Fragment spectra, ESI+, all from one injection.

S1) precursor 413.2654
Intense (over 40%): m/z 413.2637 [precursor]
Moderate (10 to 40%): m/z 109.1000 [C8H13+],135.1173 [C10H15+],161.1328 [C12H17+],271.2258 [C16H31O3+],357.2795
Faint (up to 10%): m/z 121.0996,133.0991,147.1161 [C11H15+],149.0991,149.1314 [C11H17+],159.1169 [C12H15+],163.1488 [C12H19+],175.1496,187.1480 [C14H19+],229.1603,358.2790,411.2546
Identity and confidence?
Best ion formula, uncertain: C24H38NaO4+. Likely class: Steroids and steroid derivatives. Estimated probability 0.74. Retention 5.6 min.
Candidates for C24H38O4 [M+Na]+, with the chance of each: CC(CCC(=O)O)C1CCC2C3CC(=O)C4CC(O)CCC4(C)C3CCC12C: 0.10 | 7alpha-hydroxy-3-oxo-5beta-cholan-24-oate, CC(CCC(=O)O)C1CCC2C3C(O)CC4CC(=O)CCC4(C)C3CCC12C: 0.08 | Apocholic acid, CC(CCC(=O)O)C1CCC2=C3CCC4CC(O)CCC4(C)C3CC(O)C21C: 0.08 | none of these: 0.74

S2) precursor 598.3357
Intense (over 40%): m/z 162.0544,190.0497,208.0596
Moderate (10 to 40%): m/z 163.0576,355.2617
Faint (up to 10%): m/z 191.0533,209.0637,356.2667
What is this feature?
Unknown. Retention 5.6 min.

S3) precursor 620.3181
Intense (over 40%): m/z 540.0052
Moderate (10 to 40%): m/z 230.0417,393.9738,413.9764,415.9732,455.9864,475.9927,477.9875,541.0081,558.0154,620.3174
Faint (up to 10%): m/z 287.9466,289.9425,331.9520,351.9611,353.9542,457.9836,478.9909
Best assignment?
No confident match or formula. Retention 5.7 min.

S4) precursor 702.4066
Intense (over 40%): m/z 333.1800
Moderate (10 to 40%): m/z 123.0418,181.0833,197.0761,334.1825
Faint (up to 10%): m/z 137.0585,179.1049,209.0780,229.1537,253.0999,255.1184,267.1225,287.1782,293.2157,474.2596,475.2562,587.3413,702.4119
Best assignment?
No confident match or formula. Retention 5.7 min.

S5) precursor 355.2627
Intense (over 40%): m/z 145.1010 [C11H13+],309.2565 [C23H33+ loss of CH2O2]
Moderate (10 to 40%): m/z 105.0705 [C8H9+],107.0861 [C8H11+],109.1011 [C8H13+],121.1007 [C9H13+],133.1012 [C10H13+],135.1163 [C10H15+],147.1164 [C11H15+],149.1322 [C11H17+],159.1154 [C12H15+],161.1318 [C12H17+],199.1483 [C15H19+],201.1626 [C15H21+],213.1639 [C16H21+],215.1791 [C16H23+],310.2584,355.2638 [precursor]
Annotation?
The ion is C24H35O2+. Likely class: Steroids and steroid derivatives. May be an in-source fragment. Estimated probability 1.00. Retention 5.8 min.

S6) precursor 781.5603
Intense (over 40%): m/z 309.2570 [C23H33+],355.2628 [C24H35O2+],373.2727 [C24H37O3+]
Moderate (10 to 40%): m/z 310.2601,337.2523 [C24H33O+],356.2663,374.2756,391.2833 [C24H39O4+],392.2852
Faint (up to 10%): m/z 338.2563,357.2712
Identity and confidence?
The ion is C48H77O8+. Likely class: Steroids and steroid derivatives. Estimated probability 1.00. Retention 5.8 min.

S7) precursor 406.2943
Intense (over 40%): m/z 325.2520 [C23H33O+ loss of CH7NO3],353.2488 [C24H33O2+ loss of 2 H2O + NH3],371.2572 [C24H35O3+ loss of H2O + NH3]
Moderate (10 to 40%): m/z 107.0858 [C8H11+],135.0789,137.0967 [C9H13O+],145.1004 [C11H13+],147.1158 [C11H15+],163.0741 [C10H11O2+],199.1467 [C15H19+],213.1647 [C16H21+],245.1535 [C16H21O2+],307.2412 [C23H31+ loss of CH9NO4],326.2552,327.2646,335.2348 [C24H31O+ loss of H9NO3],354.2491,372.2597
What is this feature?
Likely formula C24H36O4 ([M+NH4]+, ion C24H40NO4+). Likely class: Steroids and steroid derivatives. Estimated probability 0.94. Retention 5.8 min.
Candidates for C24H36O4 [M+NH4]+, with the chance of each: 3,12-Diketocholanic acid, CC(CCC(=O)O)C1CCC2C3CCC4CC(=O)CCC4(C)C3CC(=O)C12C: 0.45 | 3,7-Diketocholanic acid, CC(CCC(=O)O)C1CCC2C3C(=O)CC4CC(=O)CCC4(C)C3CCC12C: 0.07 | none of these: 0.48

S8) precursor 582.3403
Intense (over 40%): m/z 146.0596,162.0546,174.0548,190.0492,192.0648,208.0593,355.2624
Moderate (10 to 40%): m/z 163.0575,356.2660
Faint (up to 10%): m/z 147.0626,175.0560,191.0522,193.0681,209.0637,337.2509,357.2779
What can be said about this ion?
No annotation. Retention 5.9 min.

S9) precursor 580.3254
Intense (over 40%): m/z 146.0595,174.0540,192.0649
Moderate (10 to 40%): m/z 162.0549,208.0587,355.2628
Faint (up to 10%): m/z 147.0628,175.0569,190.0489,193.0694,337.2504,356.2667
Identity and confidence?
No confident match or formula. Retention 5.9 min.

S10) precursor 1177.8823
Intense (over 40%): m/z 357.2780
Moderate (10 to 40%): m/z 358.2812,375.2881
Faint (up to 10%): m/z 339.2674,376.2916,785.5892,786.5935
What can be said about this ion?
Unassigned. Retention 6.1 min.

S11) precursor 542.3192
Intense (over 40%): m/z 104.1072 [C5H14NO+],184.0732,483.2458 [C23H41NaO7P+ loss of C3H9N]
Moderate (10 to 40%): m/z 146.9815 [C2H5NaO4P+],484.2510,542.3167 [precursor]
Faint (up to 10%): m/z 81.0722,119.0840,123.0408 [C5H8NaO2+],123.0812 [C8H11O+],124.9992,147.1136,163.0718 [C8H12NaO2+],181.0851 [C10H13O3+],209.0764,251.1259,337.2726,485.2505
Which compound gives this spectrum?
The ion is C26H50NNaO7P+. Likely class: Glycerophospholipids. Estimated probability 0.97. Retention 6.5 min.

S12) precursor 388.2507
Intense (over 40%): m/z 126.0217 [C2H8NO3S+]
Moderate (10 to 40%): m/z 81.0710,135.1156 [C10H15+],263.2348 [C18H31O+]
Faint (up to 10%): m/z 83.0854 [C6H11+],95.0860 [C7H11+],107.0845 [C8H11+],109.0999 [C8H13+],119.0845 [C9H11+],121.1001 [C9H13+],123.1146,127.0248,133.1009 [C10H13+],137.0607,147.1166 [C11H15+],161.1301,245.2261 [C18H29+],255.1158
Annotation?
C20H37NO4S, [M+H]+: FA 18:2 amide of taurine or an isomer (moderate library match). The chain is known only by its carbons and double bonds. Belongs to N-acyl amide. Retention 6.5 min.

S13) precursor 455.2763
Intense (over 40%): m/z 313.2724 [C19H37O3+]
Moderate (10 to 40%): m/z 155.0099 [C3H8O5P+],282.2787,314.2749
Faint (up to 10%): m/z 98.9839 [H4O4P+]
Identity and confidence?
Likely formula C21H43O8P ([M+H]+, ion C21H44O8P+). Likely class: Glycerophospholipids. Estimated probability 0.96. Retention 6.5 min.
Candidates for C21H43O8P [M+H]+, with the chance of each: CCCCCCCCCCCCCCCC(=O)OCC(O)COP(=O)(O)OCCO (in silico): 0.18 | CCCCCCCCCCCCCC(=O)OCC(O)COP(=O)(O)OCC(O)CC: 0.07 | CCCCCCCCCCCCCCCC(=O)OCC(COP(=O)(O)O)OCCO: 0.05 | none of these: 0.70

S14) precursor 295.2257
Intense (over 40%): m/z 95.0856 [C7H11+],151.1110 [C10H15O+]
Moderate (10 to 40%): m/z 79.0549 [C6H7+],81.0332 [C5H5O+],81.0701 [C6H9+],93.0700 [C7H9+],95.0481 [C6H7O+],105.0689 [C8H9+],107.0859 [C8H11+],109.1009 [C8H13+],119.0856 [C9H11+],121.0997,133.1002 [C10H13+],153.1266 [C10H17O+],161.1308,165.1280 [C11H17O+],179.1422 [C12H19O+],277.2166 [C18H29O2+ loss of H2O]
Annotation?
Likely formula C18H30O3 ([M+H]+, ion C18H31O3+). Estimated probability 0.93. Retention 6.8 min.

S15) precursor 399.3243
Intense (over 40%): m/z 95.0855 [C7H11+],107.0848 [C8H11+],109.1002 [C8H13+],119.0851 [C9H11+],121.1000 [C9H13+],133.0998 [C10H13+],135.1151,147.1164 [C11H15+],149.1314 [C11H17+],161.1322 [C12H17+],175.1480 [C13H19+],189.1639 [C14H21+],201.1635 [C15H21+],215.1784 [C16H23+],399.3236 [precursor]
Moderate (10 to 40%): m/z 123.1155 [C9H15+],159.1152,203.1788 [C15H23+]
What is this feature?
The ion is C27H43O2+. Likely class: Steroids and steroid derivatives. Estimated probability 1.00. Retention 6.9 min.

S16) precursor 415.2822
Intense (over 40%): m/z 165.0900 [C10H13O2+]
Moderate (10 to 40%): m/z 166.0940,209.0754
Faint (up to 10%): m/z 109.1014 [C8H13+],111.0814,121.1020,123.0414 [C5H8NaO2+],123.0811 [C8H11O+],137.0938 [C7H14NaO+],147.1160 [C11H15+],149.1309,163.1456,181.0829 [C8H14NaO3+],197.0775 [C8H14NaO4+],223.0947,283.1133
Annotation?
The ion is C24H40NaO4+. This ion alone may not settle the call. Estimated probability 0.92. Retention 7.4 min.

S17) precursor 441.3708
Intense (over 40%): m/z 95.0852 [C7H11+],107.0852 [C8H11+],109.1000 [C8H13+],119.0846 [C9H11+],121.1005 [C9H13+],133.1004 [C10H13+],135.1160 [C10H15+],147.1154,149.1315 [C11H17+],159.1147,161.1310 [C12H17+],163.1465,175.1474 [C13H19+],189.1628 [C14H21+],203.1782 [C15H23+],215.1773,229.1936 [C17H25+],423.3593 [C30H47O+ loss of H2O]
Annotation?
The ion is C30H49O2+. Likely class: Prenol lipids. Estimated probability 1.00. Retention 7.4 min.

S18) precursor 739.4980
Intense (over 40%): m/z 86.0959 [C5H12N+],116.0698 [C5H10NO2+],120.0797 [C8H10N+],263.1384 [C14H19N2O3+],459.3562,460.3591,737.4799
Moderate (10 to 40%): m/z 123.0403 [C2H7N2O4+],137.0560 [C3H9N2O4+],181.0836 [C8H11N3O2+•],197.0753 [C5H13N2O6+],233.1633 [C14H21N2O+],264.1389,336.2910 [C21H38NO2+],346.2716,364.2819,477.3664,737.9792
Which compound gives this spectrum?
Likely formula C42H66N4O7 ([M+H]+, ion C42H67N4O7+). Likely class: Carboxylic acids and derivatives. Estimated probability 0.94. Retention 7.8 min.

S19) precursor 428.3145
Intense (over 40%): m/z 120.0802 [C8H10N+],166.0850 [C9H12NO2+]
Moderate (10 to 40%): m/z 121.0836
Faint (up to 10%): m/z 123.0402,137.0567,167.0910,181.0815,197.0771,209.0773,223.0934
Identity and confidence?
Likely formula C27H41NO3 ([M+H]+, ion C27H42NO3+). Likely class: Carboxylic acids and derivatives. Estimated probability 0.97. Retention 8.0 min.

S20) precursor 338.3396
Intense (over 40%): m/z 69.0699 [C5H9+],83.0851 [C6H11+],95.0852 [C7H11+],97.0638 [C6H9O+],97.1010 [C7H13+],100.0758 [C5H10NO+],107.0848 [C8H11+],109.1014 [C8H13+],111.0792 [C7H11O+],121.1005 [C9H13+],135.1160 [C10H15+],149.1320 [C11H17+],321.3124 [C22H41O+ loss of NH3],338.3375 [precursor]
Moderate (10 to 40%): m/z 111.1166 [C8H15+],114.0907 [C6H12NO+],125.0952 [C8H13O+],163.1470 [C12H19+]
What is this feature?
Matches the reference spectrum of FA 22:1 amide: C22H43NO, ion [M+H]+. The chain is known only by its carbons and double bonds. Belongs to fatty acid amide. Retention 9.2 min.

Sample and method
Source: Mus musculus
Mass spectrometer: maXis
Study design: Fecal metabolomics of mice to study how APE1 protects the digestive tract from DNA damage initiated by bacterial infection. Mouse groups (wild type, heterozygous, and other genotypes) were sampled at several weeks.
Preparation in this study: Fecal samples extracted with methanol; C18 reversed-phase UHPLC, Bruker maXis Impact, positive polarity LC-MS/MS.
Sample: material: feces; extract: methanol; method: C18 RP-UHPLC, positive mode, maXis Impact
Study: SEED Mouse Fecal
